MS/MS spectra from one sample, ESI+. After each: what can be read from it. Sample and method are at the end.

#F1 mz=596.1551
m/z 130.0505[758] [C5H8NO3+];139.0392[420] [C7H7O3+];226.0530[241];282.0433[225];303.0323[312];312.0536[317];329.0810[1000] [C13H17N2O6S+];383.0920[297];458.1240[595] [C18H24N3O9S+];521.1228[243] [C23H25N2O10S+ (loss of C2H5NO2)].
-> C25H30N3O12S+; most likely C25H29N3O12S as [M+H]+. No structure assigned. Likely class: Carboxylic acids and derivatives. (p = 0.97). It comes off at 3.0 min.
Candidates for C25H29N3O12S [M+H]+, with the chance of each: 0.08 NC(CCC(=O)NC(CSc1cc(C2Oc3cc(O)cc(O)c3CC2O)cc(O)c1O)C(=O)NCC(=O)O)C(=O)O (in silico); 0.07 NC(CCC(=O)NC(CSc1c(C2Oc3cc(O)cc(O)c3CC2O)ccc(O)c1O)C(=O)NCC(=O)O)C(=O)O (in silico); 0.85 none of these

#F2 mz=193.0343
m/z 68.9991[395];87.0088[221] [C3H3O3+];111.0083[1000] [C5H3O3+ (loss of CH6O4)];112.0117[64];115.0033[96] [C4H3O4+ (loss of C2H6O3)];129.0195[310] [C5H5O4+ (loss of CH2O2 + H2O)];139.0028[474];140.0066[52].
-> Composition C6H9O7+; not identified further. This ion alone may not settle the call. (p = 0.98). It comes off at 0.3 min.

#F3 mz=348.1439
m/z 109.0522[107] [C6H7NO+•];186.0910[1000] [C12H12NO+];187.0950[141].
-> C18H22NO6+; most likely C18H21NO6 as [M+H]+. No structure assigned. (p = 0.99). It comes off at 4.2 min.
Candidates for C18H21NO6 [M+H]+, with the chance of each: 0.15 2-(4-anilinophenoxy)-6-(hydroxymethyl)oxane-3,4,5-triol, OCC1OC(Oc2ccc(Nc3ccccc3)cc2)C(O)C(O)C1O (in silico); 0.06 2-(2-anilinophenoxy)-6-(hydroxymethyl)oxane-3,4,5-triol, OCC1OC(Oc2ccccc2Nc2ccccc2)C(O)C(O)C1O; 0.79 none of these

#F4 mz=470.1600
m/z 103.0550[101] [C8H7+];131.0494[1000] [C9H7O+];132.0530[104];162.0225[119] [C5H8NO3S+];163.0758[200] [C10H11O2+];179.0490[144];233.0587[66];308.0909[83] [C10H18N3O6S+].
-> C20H28N3O8S+; most likely C20H27N3O8S as [M+H]+. No structure assigned. (p = 0.99). It comes off at 3.5 min.
Candidates for C20H27N3O8S [M+H]+, with the chance of each: 0.23 COc1cc(C=CCSCC(NC(=O)CCC(N)C(=O)O)C(=O)NCC(=O)O)ccc1O; 0.05 COc1cc(C=CCNC(CCC(=O)NC(CS)C(=O)NCC(=O)O)C(=O)O)ccc1O (in silico); 0.72 none of these

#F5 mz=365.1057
m/z 136.0769[79];160.0754[511];164.1075[119];185.0426[202] [C6H10NaO5+];196.1336[66];203.0528[1000] [C6H12NaO6+];212.1308[107];230.1391[303];329.1753[67];365.1075[423] [precursor].
-> Composition C12H22NaO11+; not identified further. (p = 0.99). It comes off at 0.4 min.

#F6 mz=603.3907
m/z 185.1328[56] [C14H17+];187.1488[91] [C14H19+];295.2424[56] [C22H31+];435.3275[1000] [C30H43O2+];436.3328[307];453.3380[480] [C30H45O3+];454.3414[214];471.3486[93] [C30H47O4+];585.3795[167] [C35H53O7+ (loss of H2O)];586.3844[99].
-> Composition C35H55O8+; not identified further. (p = 0.95). It comes off at 5.4 min.

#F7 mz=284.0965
m/z 103.0547[229] [C8H7+];131.0491[1000] [C9H7O+];132.0540[63];163.0748[156] [C10H11O2+].
-> Composition C13H18NO4S+; not identified further. Likely class: Carboxylic acids and derivatives. (p = 1.00). It comes off at 2.8 min.

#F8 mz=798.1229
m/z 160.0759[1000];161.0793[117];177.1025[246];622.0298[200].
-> Not annotated. It comes off at 0.4 min.

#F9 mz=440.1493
m/z 105.0705[110] [C8H9+];130.0506[51] [C5H8NO3+];133.0653[1000] [C9H9O+];134.0680[162];144.0134[60] [CH6NO7+];162.0234[198];179.0479[284];233.0579[135];291.0646[45];308.0934[107].
-> C19H26N3O7S+; most likely C19H25N3O7S as [M+H]+. No structure assigned. (p = 0.99). It comes off at 3.4 min.
Candidates for C19H25N3O7S [M+H]+, with the chance of each: 0.18 O=C(O)CNC(=O)C(CS)NC(=O)CCC(NCC=Cc1ccc(O)cc1)C(=O)O (in silico); 0.13 NC(CCC(=O)NC(CSC(CC=O)c1ccccc1)C(=O)NCC(=O)O)C(=O)O; 0.09 NC(CCC(=O)NC(CSCC=Cc1ccc(O)cc1)C(=O)NCC(=O)O)C(=O)O; 0.60 none of these

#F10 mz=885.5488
m/z 265.0031[43];283.0188[1000] [C6H13NaO9P+];284.0240[112];603.5338[151] [C37H72NaO4+];604.5402[101];625.5176[52];885.5506[327] [precursor].
-> C45H83NaO13P+; most likely C45H83O13P as [M+Na]+. No structure assigned. (p = 0.96). It comes off at 8.9 min.

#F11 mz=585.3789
m/z 161.1349[60];173.1328[71] [C13H17+];187.1483[108] [C14H19+];295.2440[66] [C22H31+];435.3260[1000] [C30H43O2+];436.3295[381];453.3358[379] [C30H45O3+];454.3362[114];567.3629[58];585.3788[250] [precursor].
-> Composition C35H53O7+; not identified further. (p = 0.95). It comes off at 5.4 min.

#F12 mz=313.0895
m/z 97.0292[15] [C5H5O2+];150.0267[27];151.0373[187] [C6H8NaO3+];183.0422[13];185.0428[68] [C6H10NaO5+];203.0250[15];285.0934[60];313.0894[1000] [precursor].
-> C12H18NaO8+; most likely C12H18O8 as [M+Na]+. No structure assigned. Likely class: Organooxygen compounds. (p = 0.98). It comes off at 0.7 min.
Candidates for C12H18O8 [M+Na]+, with the chance of each: 0.46 2,5-dimethyl-4-hydroxy-3(2H)-furanone beta-glucopyranoside, CC1=C(OC2OC(CO)C(O)C(O)C2O)C(=O)C(C)O1; 0.04 CC1=C(OC2OC(CO)C(O)C(O)C2O)OC(C)C1=O; 0.50 none of these

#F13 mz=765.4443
m/z 133.0494[49] [C5H9O4+];145.0478[58];185.1325[44] [C14H17+];313.2168[46] [C21H29O2+];435.3263[1000] [C30H43O2+];436.3299[327];453.3366[776] [C30H45O3+];454.3393[322];455.3380[58] [C26H47O6+];585.3818[78] [C35H53O7+].
-> Composition C41H65O13+; not identified further. (p = 0.99). It comes off at 5.1 min.

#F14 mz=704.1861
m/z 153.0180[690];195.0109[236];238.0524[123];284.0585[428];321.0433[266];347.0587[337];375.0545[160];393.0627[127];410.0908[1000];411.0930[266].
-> Not annotated. It comes off at 3.4 min.

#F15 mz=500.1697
m/z 105.0708[68] [C8H9+];133.0650[263] [C9H9O+];161.0598[1000] [C10H9O2+];162.0223[99] [C5H8NO3S+];162.0633[121];179.0488[161];193.0861[314] [C11H13O3+];233.0595[62];308.0911[109] [C10H18N3O6S+].
-> C21H30N3O9S+; most likely C21H29N3O9S as [M+H]+. No structure assigned. (p = 1.00). It comes off at 3.6 min.
Candidates for C21H29N3O9S [M+H]+, with the chance of each: 0.43 S-sinapylglutathione, COc1cc(C=CCSCC(NC(=O)CCC(N)C(=O)O)C(=O)NCC(=O)O)cc(OC)c1O; 0.06 sinapyl-glutathione, COc1cc(C=CCNC(CCC(=O)NC(CS)C(=O)NCC(=O)O)C(=O)O)cc(OC)c1O; 0.51 none of these

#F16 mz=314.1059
m/z 105.0707[219] [C8H9+];115.0551[77] [C9H7+];133.0649[518] [C9H9O+];134.0699[64];143.0592[59];161.0600[1000] [C10H9O2+];162.0646[104];193.0852[216].
-> Composition C14H20NO5S+; not identified further. (p = 0.99). It comes off at 3.1 min.

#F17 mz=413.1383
m/z 103.0550[112] [C8H7+];122.0273[60] [C3H8NO2S+];130.0506[61] [C5H8NO3+];131.0495[1000] [C9H7O+];132.0531[94];163.0756[177] [C10H11O2+ (*CC=Cc1ccc(O)c(OC)c1)];251.0694[77] [C8H15N2O5S+ (*NC(CCC(=O)NC(CS)C(=O)O)C(=O)O)].
-> C18H24N2O7S, [M+H]+, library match (level 2). SMILES COc1cc(C=CCNC(CCC(=O)NC(CS)C(=O)O)C(=O)O)ccc1O. It comes off at 3.6 min.

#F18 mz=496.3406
m/z 86.0958[61] [C5H12N+];104.1090[213];124.9996[110] [C2H6O4P+];184.0735[1000] [C5H15NO4P+];185.0751[45].
-> [M+H]+ of LPC 16:0, C24H50NO7P; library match, given at the level the spectrum supports. It comes off at 7.0 min.

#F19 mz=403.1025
m/z 123.0440[198] [C7H7O2+];139.0392[636] [C7H7O3+];147.0440[136] [C9H7O2+];151.0396[1000] [C8H7O3+];163.0382[101];165.0550[124] [C9H9O3+];191.0334[98];205.0484[114];233.0442[139] [C12H9O5+];251.0548[409] [C12H11O6+].
-> C20H19O9+; most likely C20H18O9 as [M+H]+. No structure assigned. (p = 0.96). It comes off at 3.4 min.
Candidates for C20H18O9 [M+H]+, with the chance of each: 0.15 O=C1COC(Cc2c(O)cc(O)c3c2OC(c2ccc(O)c(O)c2)C(O)C3)=C1O; 0.10 O=C1COC(Cc2c(O)cc3c(c2O)CC(O)C(c2ccc(O)c(O)c2)O3)=C1O; 0.75 none of these

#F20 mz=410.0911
m/z 139.0390[1000] [C7H7O3+];155.0168[552] [C7H7O2S+];156.0203[104];163.0408[129];183.0114[949] [C8H7O3S+];196.0404[133];225.0211[176];255.0362[95];272.0612[165];303.0317[398].
-> C18H20NO8S+; most likely C18H19NO8S as [M+H]+. No structure assigned. (p = 0.99). It comes off at 2.0 min.

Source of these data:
Source given for the study: food metagenome
Instrument: maXis
Extract: ethanol-water
Material: beverage
Method: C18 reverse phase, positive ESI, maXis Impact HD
Project: GFOP - Food - Plate1-26;28
